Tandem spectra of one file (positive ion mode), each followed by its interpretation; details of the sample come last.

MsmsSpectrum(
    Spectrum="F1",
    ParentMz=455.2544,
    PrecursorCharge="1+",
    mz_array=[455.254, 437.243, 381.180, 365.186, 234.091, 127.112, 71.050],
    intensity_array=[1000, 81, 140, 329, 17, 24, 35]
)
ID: Best ion formula, uncertain: C26H35N2O5+. Elutes at 5.2 min.
Peak assignments: m/z 71.050 C4H7O+ | m/z 127.112 C8H15O+ | m/z 234.091 C16H12NO+ | m/z 365.186 C22H25N2O3+ (C4H10O2 lost) | m/z 381.180 C22H25N2O4+ (C4H10O lost) | m/z 437.243 C26H33N2O4+ (H2O lost) | m/z 455.254 C26H35N2O5+ (precursor)

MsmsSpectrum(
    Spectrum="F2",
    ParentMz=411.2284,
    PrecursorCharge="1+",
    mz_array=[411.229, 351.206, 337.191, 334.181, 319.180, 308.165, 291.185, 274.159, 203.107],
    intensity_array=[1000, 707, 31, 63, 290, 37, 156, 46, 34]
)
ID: Ion C24H31N2O4+, likely [M+H]+ of C24H30N2O4; structure open. Elutes at 5.3 min.
Peak assignments: m/z 203.107 C13H15O2+ | m/z 274.159 C20H20N+ (C4H11NO4 lost) | m/z 291.185 C20H23N2+ (C4H8O4 lost) | m/z 308.165 C20H22NO2+ (C4H9NO2 lost) | m/z 319.180 C21H23N2O+ (C3H8O3 lost) | m/z 334.181 C22H24NO2+ (C2H7NO2 lost) | m/z 337.191 C21H25N2O2+ (C3H6O2 lost) | m/z 351.206 C22H27N2O2+ (C2H4O2 lost) | m/z 411.229 C24H31N2O4+ (precursor)

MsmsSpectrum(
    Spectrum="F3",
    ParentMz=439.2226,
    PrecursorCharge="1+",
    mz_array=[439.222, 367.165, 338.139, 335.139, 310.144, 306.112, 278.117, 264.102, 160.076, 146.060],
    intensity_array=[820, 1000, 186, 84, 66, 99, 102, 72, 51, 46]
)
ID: The ion is C25H31N2O5+. Elutes at 5.5 min.
Peak assignments: m/z 146.060 C9H8NO+ | m/z 160.076 C10H10NO+ | m/z 264.102 C17H14NO2+ (C8H17NO3 lost) | m/z 278.117 C18H16NO2+ (C7H15NO3 lost) | m/z 306.112 C19H16NO3+ (C6H15NO2 lost) | m/z 310.144 C19H20NO3+ (C6H11NO2 lost) | m/z 335.139 C20H19N2O3+ (C5H12O2 lost) | m/z 338.139 C20H20NO4+ (C5H11NO lost) | m/z 367.165 C21H23N2O4+ (C4H8O lost) | m/z 439.222 C25H31N2O5+ (precursor)

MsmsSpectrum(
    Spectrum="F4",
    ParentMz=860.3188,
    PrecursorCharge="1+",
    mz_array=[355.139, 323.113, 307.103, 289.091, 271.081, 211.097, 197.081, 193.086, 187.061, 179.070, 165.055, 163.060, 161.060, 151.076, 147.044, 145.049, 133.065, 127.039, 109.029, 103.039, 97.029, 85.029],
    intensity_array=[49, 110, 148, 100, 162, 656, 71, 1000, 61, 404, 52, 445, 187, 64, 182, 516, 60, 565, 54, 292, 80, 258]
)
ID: Ion C38H54NO21+, likely [M+NH4]+ of C38H50O21; structure open. Elutes at 5.3 min.
Peak assignments: m/z 85.029 C4H5O2+ | m/z 97.029 C5H5O2+ | m/z 103.039 C4H7O3+ | m/z 109.029 C6H5O2+ | m/z 127.039 C6H7O3+ | m/z 133.065 C9H9O+ | m/z 145.049 C6H9O4+ | m/z 147.044 C9H7O2+ | m/z 151.076 C9H11O2+ | m/z 161.060 C10H9O2+ | m/z 163.060 C6H11O5+ | m/z 165.055 C9H9O3+ | m/z 179.070 C10H11O3+ | m/z 187.061 C8H11O5+ | m/z 193.086 C11H13O3+ | m/z 197.081 C10H13O4+ | m/z 211.097 C11H15O4+ | m/z 271.081 C12H15O7+ | m/z 289.091 C12H17O8+ | m/z 307.103 C12H19O9+ | m/z 323.113 C16H19O7+ | m/z 355.139 C17H23O8+

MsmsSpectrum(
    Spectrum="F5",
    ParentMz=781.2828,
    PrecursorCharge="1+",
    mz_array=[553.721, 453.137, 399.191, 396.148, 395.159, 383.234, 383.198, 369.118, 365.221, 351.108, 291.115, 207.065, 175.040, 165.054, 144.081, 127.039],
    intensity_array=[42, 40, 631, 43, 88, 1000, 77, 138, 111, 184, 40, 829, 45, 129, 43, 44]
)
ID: Unknown. Elutes at 5.4 min.

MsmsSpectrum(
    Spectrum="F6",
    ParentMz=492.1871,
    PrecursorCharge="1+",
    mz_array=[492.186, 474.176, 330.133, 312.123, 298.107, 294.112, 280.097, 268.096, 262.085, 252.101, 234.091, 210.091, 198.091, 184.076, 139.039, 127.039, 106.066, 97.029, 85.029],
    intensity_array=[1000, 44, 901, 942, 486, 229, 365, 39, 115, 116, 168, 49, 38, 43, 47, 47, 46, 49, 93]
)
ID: The ion is C24H30NO10+. Elutes at 5.2 min.
Peak assignments: m/z 85.029 C4H5O2+ | m/z 97.029 C5H5O2+ | m/z 106.066 C7H8N+ | m/z 127.039 C6H7O3+ | m/z 139.039 C7H7O3+ | m/z 184.076 C12H10NO+ | m/z 198.091 C13H12NO+ | m/z 210.091 C14H12NO+ | m/z 234.091 C16H12NO+ | m/z 252.101 C16H14NO2+ | m/z 268.096 C16H14NO3+ | m/z 280.097 C17H14NO3+ | m/z 294.112 C18H16NO3+ (C6H14O7 lost) | m/z 298.107 C17H16NO4+ (C7H14O6 lost) | m/z 312.123 C18H18NO4+ (C6H12O6 lost) | m/z 330.133 C18H20NO5+ (C6H10O5 lost) | m/z 474.176 C24H28NO9+ (H2O lost) | m/z 492.186 C24H30NO10+ (precursor)

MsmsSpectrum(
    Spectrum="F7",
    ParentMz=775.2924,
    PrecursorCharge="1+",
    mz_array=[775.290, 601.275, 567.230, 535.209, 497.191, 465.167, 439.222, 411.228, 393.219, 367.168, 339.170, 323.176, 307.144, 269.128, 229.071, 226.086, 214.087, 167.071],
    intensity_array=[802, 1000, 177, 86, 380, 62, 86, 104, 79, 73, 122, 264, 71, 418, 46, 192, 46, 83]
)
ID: Not annotated. Elutes at 5.4 min.

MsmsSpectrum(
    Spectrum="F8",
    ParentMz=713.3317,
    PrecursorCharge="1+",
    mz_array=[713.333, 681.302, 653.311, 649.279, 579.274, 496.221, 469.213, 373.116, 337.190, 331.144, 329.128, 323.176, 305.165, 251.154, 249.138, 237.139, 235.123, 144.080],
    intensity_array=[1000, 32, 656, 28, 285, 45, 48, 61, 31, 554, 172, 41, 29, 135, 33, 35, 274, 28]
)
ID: No annotation. Elutes at 5.3 min.

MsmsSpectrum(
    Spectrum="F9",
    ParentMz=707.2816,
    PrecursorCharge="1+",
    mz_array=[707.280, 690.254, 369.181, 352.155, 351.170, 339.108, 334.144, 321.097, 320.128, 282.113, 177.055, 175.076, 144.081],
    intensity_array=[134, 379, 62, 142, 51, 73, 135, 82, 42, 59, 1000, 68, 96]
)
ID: Ion C37H43N2O12+, likely [M+H]+ of C37H42N2O12; structure open. Elutes at 5.4 min.
Peak assignments: m/z 144.081 C10H10N+ | m/z 175.076 C11H11O2+ | m/z 177.055 C10H9O3+ | m/z 282.113 C17H16NO3+ | m/z 320.128 C20H18NO3+ | m/z 321.097 C16H17O7+ | m/z 334.144 C21H20NO3+ | m/z 339.108 C16H19O8+ | m/z 352.155 C21H22NO4+ | m/z 369.181 C21H25N2O4+ | m/z 690.254 C37H40NO12+ (NH3 lost) | m/z 707.280 C37H43N2O12+ (precursor)
Candidates for C37H42N2O12 [M+H]+, with the chance of each: C=CC1C(OC2OC(COC(=O)C=Cc3ccc(O)c(OC)c3)C(O)C(O)C2O)OC=C(C(=O)OC)C1CC1NCCc2c1[nH]c1ccccc21 (in silico) 9% | C=CC1C(OC2OC(CO)C(O)C(O)C2OC(=O)C=Cc2ccc(O)c(OC)c2)OC=C(C(=O)OC)C1CC1NCCc2c1[nH]c1ccccc21 (in silico) 5% | none of these 86%

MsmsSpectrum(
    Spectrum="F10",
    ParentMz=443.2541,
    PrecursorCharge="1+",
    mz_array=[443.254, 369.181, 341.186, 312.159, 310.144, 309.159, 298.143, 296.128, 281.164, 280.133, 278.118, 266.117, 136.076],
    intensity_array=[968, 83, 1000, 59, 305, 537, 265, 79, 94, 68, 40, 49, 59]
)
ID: Ion C25H35N2O5+, likely [M+H]+ of C25H34N2O5; structure open. Elutes at 5.3 min.
Peak assignments: m/z 136.076 C8H10NO+ | m/z 280.133 C18H18NO2+ (C7H17NO3 lost) | m/z 281.164 C18H21N2O+ (C7H14O4 lost) | m/z 296.128 C18H18NO3+ (C7H17NO2 lost) | m/z 298.143 C18H20NO3+ (C7H15NO2 lost) | m/z 309.159 C19H21N2O2+ (C6H14O3 lost) | m/z 310.144 C19H20NO3+ (C6H15NO2 lost) | m/z 312.159 C19H22NO3+ (C6H13NO2 lost) | m/z 341.186 C20H25N2O3+ (C5H10O2 lost) | m/z 369.181 C21H25N2O4+ (C4H10O lost) | m/z 443.254 C25H35N2O5+ (precursor)

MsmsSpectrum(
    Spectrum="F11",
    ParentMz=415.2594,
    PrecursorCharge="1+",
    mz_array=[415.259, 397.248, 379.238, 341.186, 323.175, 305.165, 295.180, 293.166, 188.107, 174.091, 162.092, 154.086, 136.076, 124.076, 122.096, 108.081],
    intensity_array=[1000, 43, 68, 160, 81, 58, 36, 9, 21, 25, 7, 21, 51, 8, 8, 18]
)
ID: Ion C24H35N2O4+, likely [M+H]+ of C24H34N2O4; structure open. Elutes at 5.2 min.
Peak assignments: m/z 108.081 C7H10N+ | m/z 122.096 C8H12N+ | m/z 124.076 C7H10NO+ | m/z 136.076 C8H10NO+ | m/z 154.086 C8H12NO2+ | m/z 162.092 C10H12NO+ | m/z 174.091 C11H12NO+ | m/z 188.107 C12H14NO+ | m/z 295.180 C19H23N2O+ (C5H12O3 lost) | m/z 341.186 C20H25N2O3+ (C4H10O lost) | m/z 379.238 C24H31N2O2+ (2 H2O lost) | m/z 397.248 C24H33N2O3+ (H2O lost) | m/z 415.259 C24H35N2O4+ (precursor)

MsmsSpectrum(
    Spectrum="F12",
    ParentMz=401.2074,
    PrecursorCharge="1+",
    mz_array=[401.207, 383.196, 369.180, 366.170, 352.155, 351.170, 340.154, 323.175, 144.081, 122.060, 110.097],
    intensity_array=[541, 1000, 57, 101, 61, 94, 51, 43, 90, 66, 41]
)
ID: Ion C22H29N2O5+, likely [M+H]+ of C22H28N2O5; structure open. Elutes at 5.2 min.
Peak assignments: m/z 110.097 C7H12N+ | m/z 122.060 C7H8NO+ | m/z 144.081 C10H10N+ | m/z 323.175 C20H23N2O2+ (C2H6O3 lost) | m/z 340.154 C20H22NO4+ (C2H7NO lost) | m/z 351.170 C21H23N2O3+ (CH6O2 lost) | m/z 352.155 C21H22NO4+ (CH7NO lost) | m/z 366.170 C22H24NO4+ (H2O + NH3 lost) | m/z 383.196 C22H27N2O4+ (H2O lost) | m/z 401.207 C22H29N2O5+ (precursor)

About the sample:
Species: Hedera canariensis
Acquired on: Orbitrap Fusion
Sample: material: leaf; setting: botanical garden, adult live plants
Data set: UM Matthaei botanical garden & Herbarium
